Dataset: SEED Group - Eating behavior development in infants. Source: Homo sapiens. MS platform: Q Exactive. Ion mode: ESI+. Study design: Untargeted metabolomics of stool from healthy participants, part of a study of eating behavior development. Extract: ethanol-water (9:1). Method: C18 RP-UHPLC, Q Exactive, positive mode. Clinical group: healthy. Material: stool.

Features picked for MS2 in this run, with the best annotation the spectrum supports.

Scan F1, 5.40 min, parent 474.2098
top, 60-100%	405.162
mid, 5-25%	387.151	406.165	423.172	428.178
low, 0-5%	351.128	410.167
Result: No confident match or formula.

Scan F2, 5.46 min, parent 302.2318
top, 60-100%	120.066 [C4H10NO3+]
high, 25-60%	74.060 [C3H8NO+]	102.055 [C4H8NO2+]
mid, 5-25%	56.050 [C3H6N+]	57.070 [C4H9+]	95.086 [C7H11+]
low, 0-5%	71.086 [C5H11+]	109.101	284.222	302.233 [C16H32NO4+ precursor]
Result: Likely formula C16H31NO4 ([M+H]+, ion C16H32NO4+). Likely class: Carboxylic acids and derivatives.
Possible structures for C16H31NO4 [M+H]+ (probability): Thr-C12:0, CCCCCCCCCCCC(=O)NC(C(=O)O)C(C)O, p=0.21; not listed, p=0.79

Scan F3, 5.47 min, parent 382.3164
top, 60-100%	59.050 [C3H7O+]
mid, 5-25%	57.070 [C4H9+]	115.112 [C7H15O+]	117.091 [C6H13O2+]	171.138 [C10H19O2+]	173.154 [C10H21O2+]	323.183
low, 0-5%	365.290
Result: Likely formula C19H40O6 ([M+NH4]+, ion C19H44NO6+). Likely class: Organooxygen compounds.
Possible structures for C19H40O6 [M+NH4]+ (probability): 5,8,11,14-tetramethyl-4,7,10,13,16-pentaoxaicosan-2-ol, CCCCOCC(C)OCC(C)OCC(C)OCC(C)OCC(C)O, p=0.21; CCCCOC(C)COC(C)COC(C)COC(C)COC(C)CO, p=0.10; CC(C)COC(C)COC(C)COC(C)COC(C)COC(C)CO, p=0.06; not listed, p=0.63

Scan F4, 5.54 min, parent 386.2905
top, 60-100%	386.290 [C21H40NO5+ precursor]
high, 25-60%	85.029 [C4H5O2+]	95.086 [C7H11+]	109.101 [C8H13+]
mid, 5-25%	60.081 [C3H10N+]	67.055 [C5H7+]	81.070 [C6H9+]	83.086 [C6H11+]	165.164 [C12H21+]	183.174 [C12H23O+]
Result: Fragments are those of a acylcarnitine. Mass fits CAR 14:1;O, C21H39NO5, as [M+H]+.

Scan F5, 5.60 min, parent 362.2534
top, 60-100%	121.101 [C9H13+]
high, 25-60%	81.070 [C6H9+]	161.133 [C12H17+]	179.143 [C12H19O+]	189.164 [C14H21+]	207.174	300.289
mid, 5-25%	93.070 [C7H9+]	95.086 [C7H11+]	109.101 [C8H13+]
Result: Likely formula C18H32O6 ([M+NH4]+, ion C18H36NO6+).

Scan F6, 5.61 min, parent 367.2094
top, 60-100%	85.029 [C4H5O2+]	367.210 [C18H32NaO6+ precursor]
high, 25-60%	307.187 [C16H28NaO4+]
mid, 5-25%	79.055 [C6H7+]	81.070 [C6H9+]	93.070 [C7H9+]	95.086 [C7H11+]	107.085 [C8H11+]	121.101 [C9H13+]	247.168 [C14H24NaO2+]
Result: Likely formula C18H32O6 ([M+Na]+, ion C18H32NaO6+).

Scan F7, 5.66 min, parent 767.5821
top, 60-100%	357.279 [C24H37O2+]
high, 25-60%	87.044 [C4H7O2+]	89.060	95.086 [C7H11+]	133.086	374.236
mid, 5-25%	81.070 [C6H9+]	107.086 [C8H11+]	121.102 [C9H13+]	193.195 [C14H25+]
Result: Composition C48H79O7+; not identified further. Another ion of the same compound would help confirm this.

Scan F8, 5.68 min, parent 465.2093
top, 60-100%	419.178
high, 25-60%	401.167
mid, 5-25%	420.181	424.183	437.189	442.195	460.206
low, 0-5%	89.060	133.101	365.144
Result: No annotation.

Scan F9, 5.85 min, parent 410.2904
top, 60-100%	199.169 [C12H23O2+]	410.290 [C23H40NO5+ precursor]
high, 25-60%	189.164 [C14H21+]
mid, 5-25%	93.070 [C7H9+]	95.085 [C7H11+]	107.085 [C8H11+]	119.086 [C9H11+]	133.101	163.148 [C12H19+]	349.198
Result: Likely formula C23H39NO5 ([M+H]+, ion C23H40NO5+).

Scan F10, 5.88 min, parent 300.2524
top, 60-100%	300.253 [C17H34NO3+ precursor]
high, 25-60%	116.071 [C5H10NO2+]	184.206 [C12H26N+]	240.232 [C15H30NO+]
mid, 5-25%	69.070 [C5H9+]	83.086 [C6H11+]	97.101 [C7H13+]	98.060 [C5H8NO+]	117.055 [C5H9O3+]	282.242 [C17H32NO2+]
Result: Tentative composition C17H34NO3+.

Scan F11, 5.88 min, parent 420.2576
top, 60-100%	137.046	163.148 [C12H19+]
high, 25-60%	93.070 [C7H9+]	95.086 [C7H11+]	107.086 [C8H11+]	121.101 [C9H13+]
mid, 5-25%	81.070 [C6H9+]	109.101 [C8H13+]	135.117 [C10H15+]	199.170 [C12H23O2+]
Result: Likely formula C20H34O8 ([M+NH4]+, ion C20H38NO8+).

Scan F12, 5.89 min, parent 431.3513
top, 60-100%	151.075 [C9H11O2+]
high, 25-60%	175.148 [C13H19+]
mid, 5-25%	81.070 [C6H9+]	89.060	95.085 [C7H11+]	119.086 [C9H11+]	133.101	191.107 [C12H15O2+]	403.201	431.351 [C28H47O3+ precursor]
Result: Tentative composition C28H47O3+.

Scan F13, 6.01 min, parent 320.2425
top, 60-100%	109.101 [C8H13+]
high, 25-60%	67.055 [C5H7+]
mid, 5-25%	81.070 [C6H9+]	98.975	116.986	127.112 [C8H15O+]	134.996	171.138 [C10H19O2+]	187.133 [C10H19O3+]	229.144
Result: Likely formula C16H30O5 ([M+NH4]+, ion C16H34NO5+).

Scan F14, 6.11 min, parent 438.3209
top, 60-100%	438.320 [C25H44NO5+ precursor]
high, 25-60%	60.081 [C3H10N+]	81.070 [C6H9+]	85.028 [C4H5O2+]	95.085 [C7H11+]	121.101 [C9H13+]	379.208
mid, 5-25%	67.055 [C5H7+]	93.070 [C7H9+]	109.101 [C8H13+]
Result: acylcarnitine; CAR 18:3;O; C25H43NO5; [M+H]+.

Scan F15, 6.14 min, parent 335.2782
top, 60-100%	89.060
high, 25-60%	133.086	195.123 [C8H19O5+]
mid, 5-25%	57.070 [C4H9+]	71.086 [C5H11+]	85.101 [C6H13+]	107.070 [C4H11O3+]	151.096 [C6H15O4+]	177.112
Result: Likely formula C18H38O5 ([M+H]+, ion C18H39O5+). Likely class: Organooxygen compounds.
Possible structures for C18H38O5 [M+H]+ (probability): 2-[2-[2-(2-decoxyethoxy)ethoxy]ethoxy]ethanol, CCCCCCCCCCOCCOCCOCCOCCO, p=0.30; 2-[2-[2-[2-(3-methylnonoxy)ethoxy]ethoxy]ethoxy]ethanol, CCCCCCC(C)CCOCCOCCOCCOCCO, p=0.07; 2-[2-[2-[2-(8-methylnonoxy)ethoxy]ethoxy]ethoxy]ethanol, CC(C)CCCCCCCOCCOCCOCCOCCO, p=0.06; 2-[2-[2-[2-(7-methylnonoxy)ethoxy]ethoxy]ethoxy]ethanol, CCC(C)CCCCCCOCCOCCOCCOCCO, p=0.03; not listed, p=0.54

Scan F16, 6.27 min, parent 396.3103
top, 60-100%	85.028 [C4H5O2+]
high, 25-60%	396.311 [C23H42NO4+ precursor]
mid, 5-25%	60.081 [C3H10N+]	69.070 [C5H9+]	89.060
low, 0-5%	81.070 [C6H9+]	83.086	95.085	133.086	144.102
Result: Composition C23H42NO4+; not identified further. Likely class: Fatty Acyls.

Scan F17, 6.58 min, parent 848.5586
top, 60-100%	227.201 [C14H27O2+]
mid, 5-25%	87.044 [C4H7O2+]	89.060 [C4H9O2+]	103.039 [C4H7O3+]	133.086	228.204
Result: Likely formula C40H78O17 ([M+NH4]+, ion C40H82NO17+). Likely class: Carboxylic acids and derivatives.
Possible structures for C40H78O17 [M+NH4]+ (probability): CCCCCCCCCCCC(=O)OCCOCCOCCOCCOCCOCCOCCOCCOCCOCCOCCOCCOCCOCC(=O)O (in silico), p=0.19; not listed, p=0.81

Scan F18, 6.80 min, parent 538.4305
top, 60-100%	89.060	133.086	239.149 [C10H23O6+]
mid, 5-25%	151.096 [C6H15O4+]	177.112
low, 0-5%	87.044	195.122 [C8H19O5+]	240.152
Result: Likely formula C28H56O8 ([M+NH4]+, ion C28H60NO8+).

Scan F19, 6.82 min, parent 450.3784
top, 60-100%	89.060	151.096 [C6H15O4+]
mid, 5-25%	133.086
low, 0-5%	107.070 [C4H11O3+]	447.346
Result: Likely formula C24H48O6 ([M+NH4]+, ion C24H52NO6+).
Possible structures for C24H48O6 [M+NH4]+ (probability): CCCCCCC(O)CCCCCCCCCCC(=O)OCCOCCOCCO (in silico), p=0.14; not listed, p=0.86

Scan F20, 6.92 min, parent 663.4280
top, 60-100%	89.060 [C4H9O2+]	663.430 [C32H64NaO12+ precursor]
high, 25-60%	87.044 [C4H7O2+]	133.086
mid, 5-25%	71.086 [C5H11+]	73.029 [C3H5O2+]	85.101 [C6H13+]	103.039 [C4H7O3+]	121.065 [C8H9O+]	605.422 [C30H62NaO10+]
Result: Likely formula C32H64O12 ([M+Na]+, ion C32H64NaO12+). Likely class: Carboxylic acids and derivatives. Another ion of the same compound would help confirm this.
